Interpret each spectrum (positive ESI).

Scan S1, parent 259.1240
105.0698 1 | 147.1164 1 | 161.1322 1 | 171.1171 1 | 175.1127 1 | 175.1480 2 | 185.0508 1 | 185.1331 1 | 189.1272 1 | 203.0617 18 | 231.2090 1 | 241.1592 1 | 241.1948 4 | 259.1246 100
Main product ions: 203.0617 C13H12Cl+, 175.1480 C13H19+, 171.1171 C13H15+, 161.1322 C12H17+. Formula only (level 4): ion C17H20Cl+; adduct uncertain. Observed at 7.7 min.

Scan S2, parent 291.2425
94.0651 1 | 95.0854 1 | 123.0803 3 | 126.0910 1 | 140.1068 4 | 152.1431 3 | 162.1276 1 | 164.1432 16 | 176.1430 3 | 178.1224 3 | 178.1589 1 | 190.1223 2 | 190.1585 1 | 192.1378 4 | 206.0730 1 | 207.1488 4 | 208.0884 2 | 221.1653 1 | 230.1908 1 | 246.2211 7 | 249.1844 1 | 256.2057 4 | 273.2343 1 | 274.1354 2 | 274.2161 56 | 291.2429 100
Ion formula C18H31N2O+; adduct and structure open. Observed at 11.9 min.

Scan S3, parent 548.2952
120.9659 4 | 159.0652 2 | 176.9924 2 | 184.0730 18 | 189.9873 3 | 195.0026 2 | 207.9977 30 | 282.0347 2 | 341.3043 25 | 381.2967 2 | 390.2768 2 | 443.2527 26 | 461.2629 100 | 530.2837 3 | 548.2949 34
Fragments: 461.2629 C21H43NaO7P+, 207.9977 C3H8NNaO6P+. Lipid LPS 18:0 (C24H48NO9P, [M+Na]+); chains and positions are not fixed. Observed at 19.8 min.

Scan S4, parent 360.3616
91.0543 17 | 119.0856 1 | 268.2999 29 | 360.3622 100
Cetalkonium, CCCCCCCCCCCCCCCC[N+](C)(C)Cc1ccccc1 or a close isomer (C25H46N, [M]+). Observed at 20.2 min.
Structure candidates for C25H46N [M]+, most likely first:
48% Cetalkonium, CCCCCCCCCCCCCCCC[N+](C)(C)Cc1ccccc1
52% not listed

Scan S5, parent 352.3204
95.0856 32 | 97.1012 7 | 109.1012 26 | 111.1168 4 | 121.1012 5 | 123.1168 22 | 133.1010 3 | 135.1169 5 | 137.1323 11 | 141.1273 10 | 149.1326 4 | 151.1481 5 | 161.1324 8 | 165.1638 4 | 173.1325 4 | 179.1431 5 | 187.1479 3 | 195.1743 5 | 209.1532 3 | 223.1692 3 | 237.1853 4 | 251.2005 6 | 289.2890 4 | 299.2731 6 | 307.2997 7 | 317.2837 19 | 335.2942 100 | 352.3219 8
Ion formula C22H42NO2+; adduct and structure open. Observed at 20.6 min.

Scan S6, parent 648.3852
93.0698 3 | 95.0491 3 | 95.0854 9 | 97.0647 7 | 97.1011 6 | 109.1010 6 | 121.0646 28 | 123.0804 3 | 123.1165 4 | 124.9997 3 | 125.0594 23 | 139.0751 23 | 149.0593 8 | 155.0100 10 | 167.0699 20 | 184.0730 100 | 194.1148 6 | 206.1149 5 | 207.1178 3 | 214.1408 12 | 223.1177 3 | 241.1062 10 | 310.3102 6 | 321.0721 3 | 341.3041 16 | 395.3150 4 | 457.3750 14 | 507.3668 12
Peaks explained: 341.3041 C21H41O3+, 184.0730 C5H15NO4P+, 167.0699 C9H11O3+, 139.0751 C8H11O2+, 125.0594 C7H9O2+, 121.0646 C8H9O+. Ion formula C32H59NO10P+; adduct and structure open. Class: Glycerophospholipids. Observed at 23.4 min.

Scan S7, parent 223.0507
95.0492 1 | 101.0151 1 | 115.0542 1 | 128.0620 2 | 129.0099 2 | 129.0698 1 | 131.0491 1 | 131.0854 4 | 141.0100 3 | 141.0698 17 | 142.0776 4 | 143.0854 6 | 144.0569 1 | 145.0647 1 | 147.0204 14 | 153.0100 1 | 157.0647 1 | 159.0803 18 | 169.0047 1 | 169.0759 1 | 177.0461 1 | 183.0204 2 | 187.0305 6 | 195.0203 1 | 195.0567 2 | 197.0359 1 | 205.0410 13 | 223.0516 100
Main product ions: 205.0410 C12H10ClO+, 159.0803 C11H11O+, 147.0204 C6H8ClO2+, 141.0698 C11H9+. Precursor ion composition C12H12ClO2+; no structure assigned. Observed at 35.6 min.

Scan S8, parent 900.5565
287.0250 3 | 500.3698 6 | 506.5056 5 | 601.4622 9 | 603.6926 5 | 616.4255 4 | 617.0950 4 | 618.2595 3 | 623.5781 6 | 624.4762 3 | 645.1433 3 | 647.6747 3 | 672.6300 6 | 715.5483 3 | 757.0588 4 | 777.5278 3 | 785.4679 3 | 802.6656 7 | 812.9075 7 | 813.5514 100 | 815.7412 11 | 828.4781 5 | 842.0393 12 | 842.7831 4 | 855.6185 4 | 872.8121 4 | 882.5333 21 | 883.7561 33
Ion formula C47H83NO13P+; adduct and structure open. This ion alone may not settle the call. Observed at 42.4 min.

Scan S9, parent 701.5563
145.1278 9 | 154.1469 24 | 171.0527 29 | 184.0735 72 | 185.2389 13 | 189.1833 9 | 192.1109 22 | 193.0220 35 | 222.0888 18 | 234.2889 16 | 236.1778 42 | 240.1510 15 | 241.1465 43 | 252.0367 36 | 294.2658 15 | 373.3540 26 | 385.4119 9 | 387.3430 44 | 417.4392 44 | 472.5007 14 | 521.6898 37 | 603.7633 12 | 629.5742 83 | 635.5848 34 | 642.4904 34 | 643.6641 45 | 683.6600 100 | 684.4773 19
Lipid: SM 34:2;O2 (C39H77N2O6P, [M+H]+). Observed at 44.4 min.

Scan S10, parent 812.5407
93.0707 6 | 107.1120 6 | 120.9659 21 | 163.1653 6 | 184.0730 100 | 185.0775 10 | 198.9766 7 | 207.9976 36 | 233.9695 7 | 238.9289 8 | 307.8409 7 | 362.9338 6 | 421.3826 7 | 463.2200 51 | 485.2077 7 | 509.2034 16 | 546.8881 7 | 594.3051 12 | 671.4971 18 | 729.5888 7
Ion formula C44H79NO10P+; adduct and structure open. Observed at 44.5 min.

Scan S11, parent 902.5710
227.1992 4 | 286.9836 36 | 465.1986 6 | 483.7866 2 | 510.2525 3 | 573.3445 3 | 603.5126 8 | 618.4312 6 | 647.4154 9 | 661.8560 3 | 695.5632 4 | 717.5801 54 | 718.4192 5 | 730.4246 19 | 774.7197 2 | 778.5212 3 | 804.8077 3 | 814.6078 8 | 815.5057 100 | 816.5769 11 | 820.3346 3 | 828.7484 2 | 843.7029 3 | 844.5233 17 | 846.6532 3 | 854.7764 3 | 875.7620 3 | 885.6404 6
Ion formula C47H85NO13P+; adduct and structure open. Class: Glycerophospholipids. This ion alone may not settle the call. Observed at 44.6 min.

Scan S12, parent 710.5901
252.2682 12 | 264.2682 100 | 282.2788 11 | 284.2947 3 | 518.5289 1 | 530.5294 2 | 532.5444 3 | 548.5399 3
Ion formula C42H80NO7+; adduct and structure open. Observed at 47.9 min.

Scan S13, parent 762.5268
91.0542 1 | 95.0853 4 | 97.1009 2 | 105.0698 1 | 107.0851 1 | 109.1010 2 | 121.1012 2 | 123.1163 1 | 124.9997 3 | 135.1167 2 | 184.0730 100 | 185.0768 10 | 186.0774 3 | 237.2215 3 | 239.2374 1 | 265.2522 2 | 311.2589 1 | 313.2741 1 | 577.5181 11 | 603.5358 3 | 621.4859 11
Ion C40H77NO10P+, likely [M+H]+ of C40H76NO10P; structure open. Class: Glycerophospholipids. Observed at 50.9 min.

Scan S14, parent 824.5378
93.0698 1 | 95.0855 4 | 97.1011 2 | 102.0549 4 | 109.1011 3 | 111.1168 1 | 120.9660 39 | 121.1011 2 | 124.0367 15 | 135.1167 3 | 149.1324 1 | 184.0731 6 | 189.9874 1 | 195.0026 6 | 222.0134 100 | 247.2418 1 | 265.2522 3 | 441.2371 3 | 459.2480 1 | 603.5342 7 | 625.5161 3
Ion C43H80NNaO10P+, likely [M+Na]+ of C43H80NO10P; structure open. Observed at 51.1 min.
Structure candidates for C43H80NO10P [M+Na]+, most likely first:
25% CCCCCCCCC=CCCCCCCCC(=O)OCC(COP(=O)(O)OCC(N)C(=O)OC)OC(=O)CCCCCCCC=CCCCCCCCC
5% CCCCCCCCC=CCCCCCCCC(=O)OCC(COP(=O)(O)OCCNCC(=O)O)OC(=O)CCCCCCCC=CCCCCCCCC (in silico)
70% not listed

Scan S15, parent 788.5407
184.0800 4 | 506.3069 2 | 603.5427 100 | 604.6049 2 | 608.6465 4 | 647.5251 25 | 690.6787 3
Ion C42H79NO10P+, likely [M+H]+ of C42H78NO10P; structure open. Class: Glycerophospholipids. Observed at 51.2 min.

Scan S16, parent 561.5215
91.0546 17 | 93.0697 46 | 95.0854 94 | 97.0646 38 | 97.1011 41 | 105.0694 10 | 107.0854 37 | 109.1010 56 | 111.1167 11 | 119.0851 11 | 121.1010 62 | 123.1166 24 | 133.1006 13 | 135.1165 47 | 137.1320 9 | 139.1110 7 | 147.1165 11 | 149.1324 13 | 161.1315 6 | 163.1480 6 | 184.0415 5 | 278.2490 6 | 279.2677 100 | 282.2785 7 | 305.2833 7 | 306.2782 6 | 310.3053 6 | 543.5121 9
Tentative composition C37H69O3+. Observed at 57.3 min.

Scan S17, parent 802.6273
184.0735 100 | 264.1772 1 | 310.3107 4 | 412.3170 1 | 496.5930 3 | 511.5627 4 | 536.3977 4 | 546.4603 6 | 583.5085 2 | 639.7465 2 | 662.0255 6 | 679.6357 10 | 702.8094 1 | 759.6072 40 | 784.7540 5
Level 3: PC 37:1 | C45H88NO8P | [M+H]+. Observed at 58.5 min.

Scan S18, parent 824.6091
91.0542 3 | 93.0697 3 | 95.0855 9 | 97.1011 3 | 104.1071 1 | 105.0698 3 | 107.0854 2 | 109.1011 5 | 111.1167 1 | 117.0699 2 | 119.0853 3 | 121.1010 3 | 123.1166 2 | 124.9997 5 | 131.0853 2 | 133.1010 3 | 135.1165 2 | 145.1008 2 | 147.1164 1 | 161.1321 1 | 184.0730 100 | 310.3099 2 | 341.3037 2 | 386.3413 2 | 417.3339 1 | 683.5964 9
Ion formula C47H87NO8P+; adduct and structure open. Observed at 60.0 min.

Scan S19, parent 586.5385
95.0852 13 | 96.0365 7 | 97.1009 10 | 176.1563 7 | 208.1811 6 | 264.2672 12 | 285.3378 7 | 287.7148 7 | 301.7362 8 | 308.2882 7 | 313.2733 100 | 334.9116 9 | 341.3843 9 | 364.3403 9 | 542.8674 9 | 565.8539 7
Tentative composition C35H72NO5+. Observed at 60.6 min.

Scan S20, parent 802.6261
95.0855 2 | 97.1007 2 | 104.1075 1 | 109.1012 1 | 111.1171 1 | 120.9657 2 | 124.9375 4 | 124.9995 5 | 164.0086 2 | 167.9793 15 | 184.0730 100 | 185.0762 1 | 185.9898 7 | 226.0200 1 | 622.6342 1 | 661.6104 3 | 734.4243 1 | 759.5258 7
Main product ions: 184.0730 C5H15NO4P+, 124.9995 C2H6O4P+. Lipid: PC 37:1 (C45H88NO8P, [M+H]+). Observed at 63.1 min.

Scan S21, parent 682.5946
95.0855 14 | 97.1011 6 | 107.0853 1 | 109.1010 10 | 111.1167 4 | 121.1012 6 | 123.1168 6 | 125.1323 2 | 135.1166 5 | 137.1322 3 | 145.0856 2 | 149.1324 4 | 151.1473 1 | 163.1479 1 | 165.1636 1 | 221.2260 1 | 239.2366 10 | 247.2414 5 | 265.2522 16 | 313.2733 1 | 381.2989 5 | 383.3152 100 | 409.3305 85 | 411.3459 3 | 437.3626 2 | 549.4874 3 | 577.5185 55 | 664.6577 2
triacylglycerol; TG 38:1; C41H76O6; [M+NH4]+. Observed at 65.1 min.

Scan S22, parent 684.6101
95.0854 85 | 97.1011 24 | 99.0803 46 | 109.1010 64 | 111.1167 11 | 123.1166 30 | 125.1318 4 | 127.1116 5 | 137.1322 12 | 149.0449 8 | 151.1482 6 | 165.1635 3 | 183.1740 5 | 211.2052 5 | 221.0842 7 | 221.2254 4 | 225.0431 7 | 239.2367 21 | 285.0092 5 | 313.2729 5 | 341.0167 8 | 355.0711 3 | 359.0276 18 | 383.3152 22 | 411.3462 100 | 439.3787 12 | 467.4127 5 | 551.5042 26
Peaks explained: 411.3462 C25H47O4+, 109.1010 C8H13+, 95.0854 C7H11+. Level 3: TG 38:0 | C41H78O6 | [M+NH4]+. Only the total of carbons and double bonds is known. Observed at 66.3 min.

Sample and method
Sample origin: Mus musculus
Instrument: LTQ Orbitrap Velos
Preparation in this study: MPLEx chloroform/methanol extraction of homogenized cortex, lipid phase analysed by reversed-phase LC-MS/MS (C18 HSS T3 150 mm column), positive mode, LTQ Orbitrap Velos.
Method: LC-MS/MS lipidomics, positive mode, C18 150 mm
Treatment: West Nile virus E218A mutant
Strain: C57BL/6J
Time: 1 days
Extract: MPLEx chloroform/methanol, lipid phase
Material: brain cortex
Project: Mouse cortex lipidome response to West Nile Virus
Keywords: omics, lipidomics, WNV
Accession: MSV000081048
